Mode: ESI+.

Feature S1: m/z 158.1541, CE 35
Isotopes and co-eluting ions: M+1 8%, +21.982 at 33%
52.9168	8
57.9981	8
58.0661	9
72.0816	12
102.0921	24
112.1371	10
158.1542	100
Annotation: The ion is C9H20NO+. (p = 0.91). Elutes at 16.6 min.
Peak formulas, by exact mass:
  58.0661 C3H8N+
  72.0816 C4H10N+ loss of C5H10O
  102.0921 C5H12NO+ loss of C4H8
  158.1542 C9H20NO+ (precursor)
Possible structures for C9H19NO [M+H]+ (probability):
  2-[methyl(3-methylbut-3-enyl)amino]propan-1-ol, C=C(C)CCN(C)C(C)CO 0.12
  2-[ethyl(3-methylbut-3-enyl)amino]ethanol, C=C(C)CCN(CC)CCO 0.04
  none of these 0.84

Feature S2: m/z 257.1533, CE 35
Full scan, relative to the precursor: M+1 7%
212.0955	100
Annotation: No annotation. Elutes at 16.7 min.

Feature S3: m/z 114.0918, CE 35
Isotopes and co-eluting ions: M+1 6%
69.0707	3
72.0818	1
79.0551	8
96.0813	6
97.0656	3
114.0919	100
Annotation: The ion is C6H12NO+. (p = 1.00). Elutes at 16.8 min.
Peak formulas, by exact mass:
  69.0707 C5H9+ loss of CH3NO
  72.0818 C4H10N+ loss of C2H2O
  79.0551 C6H7+ loss of H2O + NH3
  96.0813 C6H10N+ loss of H2O
  97.0656 C6H9O+ loss of NH3
  114.0919 C6H12NO+ (precursor)

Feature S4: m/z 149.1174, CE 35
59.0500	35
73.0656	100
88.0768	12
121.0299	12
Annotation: Ion C7H17O3+, likely [M+H]+ of C7H16O3; structure open. Class: Organooxygen compounds. (p = 0.98). Elutes at 16.9 min.
Peak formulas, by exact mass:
  59.0500 C3H7O+ loss of C4H10O2
  73.0656 C4H9O+ loss of C3H8O2
Possible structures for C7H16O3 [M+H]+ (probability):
  1-(1-methoxypropan-2-yloxy)propan-2-ol, COCC(C)OCC(C)O 0.11
  2-(2-methoxypropoxy)propan-1-ol, COC(C)COC(C)CO 0.03
  none of these 0.86

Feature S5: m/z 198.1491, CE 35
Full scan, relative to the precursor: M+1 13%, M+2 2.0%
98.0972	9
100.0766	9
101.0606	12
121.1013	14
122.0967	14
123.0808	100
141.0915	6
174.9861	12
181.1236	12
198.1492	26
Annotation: The ion is C11H20NO2+. (p = 0.99). Elutes at 17.0 min.
Peak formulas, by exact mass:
  98.0972 C6H12N+
  100.0766 C5H10NO+ loss of C6H10O
  101.0606 C5H9O2+ loss of C6H11N
  121.1013 C9H13+ loss of C2H7NO2
  122.0967 C8H12N+ loss of C3H8O2
  123.0808 C8H11O+ loss of C3H9NO
  141.0915 C8H13O2+ loss of C3H7N
  181.1236 C11H17O2+ loss of NH3
  198.1492 C11H20NO2+ (precursor)

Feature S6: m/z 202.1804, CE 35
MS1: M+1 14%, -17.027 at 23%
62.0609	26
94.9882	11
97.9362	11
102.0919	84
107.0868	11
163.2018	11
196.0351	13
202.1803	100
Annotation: The ion is C11H24NO2+. (p = 0.99). Elutes at 17.0 min.
Peak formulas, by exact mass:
  62.0609 C2H8NO+
  102.0919 C5H12NO+
  107.0868 C8H11+ loss of C3H13NO2
  202.1803 C11H24NO2+ (precursor)

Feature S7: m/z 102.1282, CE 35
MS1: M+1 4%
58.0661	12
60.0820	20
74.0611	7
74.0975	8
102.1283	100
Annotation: The ion is C6H16N+. Class: Organonitrogen compounds. (p = 1.00). Elutes at 17.1 min.
Peak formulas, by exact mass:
  58.0661 C3H8N+ loss of C3H8
  60.0820 C3H10N+ loss of C3H6
  74.0975 C4H12N+ loss of C2H4
  102.1283 C6H16N+ (precursor)

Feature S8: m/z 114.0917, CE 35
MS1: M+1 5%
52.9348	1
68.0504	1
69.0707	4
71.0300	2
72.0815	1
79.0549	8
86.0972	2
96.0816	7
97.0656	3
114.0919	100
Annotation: Ion C6H12NO+, likely [M+H]+ of C6H11NO; structure open. (p = 0.89). Elutes at 17.1 min.
Peak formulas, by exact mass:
  68.0504 C4H6N+ loss of C2H6O
  69.0707 C5H9+ loss of CH3NO
  72.0815 C4H10N+ loss of C2H2O
  79.0549 C6H7+ loss of H2O + NH3
  86.0972 C5H12N+ loss of CO
  96.0816 C6H10N+ loss of H2O
  97.0656 C6H9O+ loss of NH3
  114.0919 C6H12NO+ (precursor)
Possible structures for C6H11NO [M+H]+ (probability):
  Caprolactam, OC1=NCCCCC1 0.35
  none of these 0.65

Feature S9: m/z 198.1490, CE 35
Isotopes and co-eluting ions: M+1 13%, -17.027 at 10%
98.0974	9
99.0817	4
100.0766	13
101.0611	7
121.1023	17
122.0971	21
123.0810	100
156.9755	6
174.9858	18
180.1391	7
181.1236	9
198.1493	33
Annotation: The ion is C11H20NO2+. (p = 0.99). Elutes at 17.4 min.
Peak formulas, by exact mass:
  98.0974 C6H12N+
  99.0817 C6H11O+ loss of C5H9NO
  100.0766 C5H10NO+ loss of C6H10O
  101.0611 C5H9O2+ loss of C6H11N
  121.1023 C9H13+ loss of C2H7NO2
  122.0971 C8H12N+ loss of C3H8O2
  123.0810 C8H11O+ loss of C3H9NO
  180.1391 C11H18NO+ loss of H2O
  181.1236 C11H17O2+ loss of NH3
  198.1493 C11H20NO2+ (precursor)

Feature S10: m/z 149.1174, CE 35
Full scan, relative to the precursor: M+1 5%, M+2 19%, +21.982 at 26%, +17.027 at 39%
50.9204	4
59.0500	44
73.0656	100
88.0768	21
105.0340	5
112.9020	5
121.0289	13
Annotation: Ion C7H17O3+, likely [M+H]+ of C7H16O3; structure open. (p = 0.97). Elutes at 17.4 min.
Peak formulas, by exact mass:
  59.0500 C3H7O+ loss of C4H10O2
  73.0656 C4H9O+ loss of C3H8O2
Possible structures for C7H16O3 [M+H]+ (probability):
  1-(1-methoxypropan-2-yloxy)propan-2-ol, COCC(C)OCC(C)O 0.10
  2-(2-methoxypropoxy)propan-1-ol, COC(C)COC(C)CO 0.03
  none of these 0.87

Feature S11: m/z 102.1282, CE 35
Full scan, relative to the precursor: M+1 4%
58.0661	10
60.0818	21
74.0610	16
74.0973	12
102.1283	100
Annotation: The ion is C6H16N+. Class: Organonitrogen compounds. (p = 1.00). Elutes at 17.5 min.
Peak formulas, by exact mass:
  58.0661 C3H8N+ loss of C3H8
  60.0818 C3H10N+ loss of C3H6
  74.0973 C4H12N+ loss of C2H4
  102.1283 C6H16N+ (precursor)

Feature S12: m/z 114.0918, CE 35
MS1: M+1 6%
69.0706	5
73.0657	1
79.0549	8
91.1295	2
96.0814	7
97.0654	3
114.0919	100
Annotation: The ion is C6H12NO+. (p = 1.00). Elutes at 17.5 min.
Peak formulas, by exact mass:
  69.0706 C5H9+ loss of CH3NO
  73.0657 C4H9O+ loss of C2H3N
  79.0549 C6H7+ loss of H2O + NH3
  96.0814 C6H10N+ loss of H2O
  97.0654 C6H9O+ loss of NH3
  114.0919 C6H12NO+ (precursor)

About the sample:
Sample origin: Mus musculus
Mass spectrometer: Thermo Q Exactive Orbitrap
Material: primary NK cells from spleen
Treatment: IL-2 and IL-15 stimulation
Title: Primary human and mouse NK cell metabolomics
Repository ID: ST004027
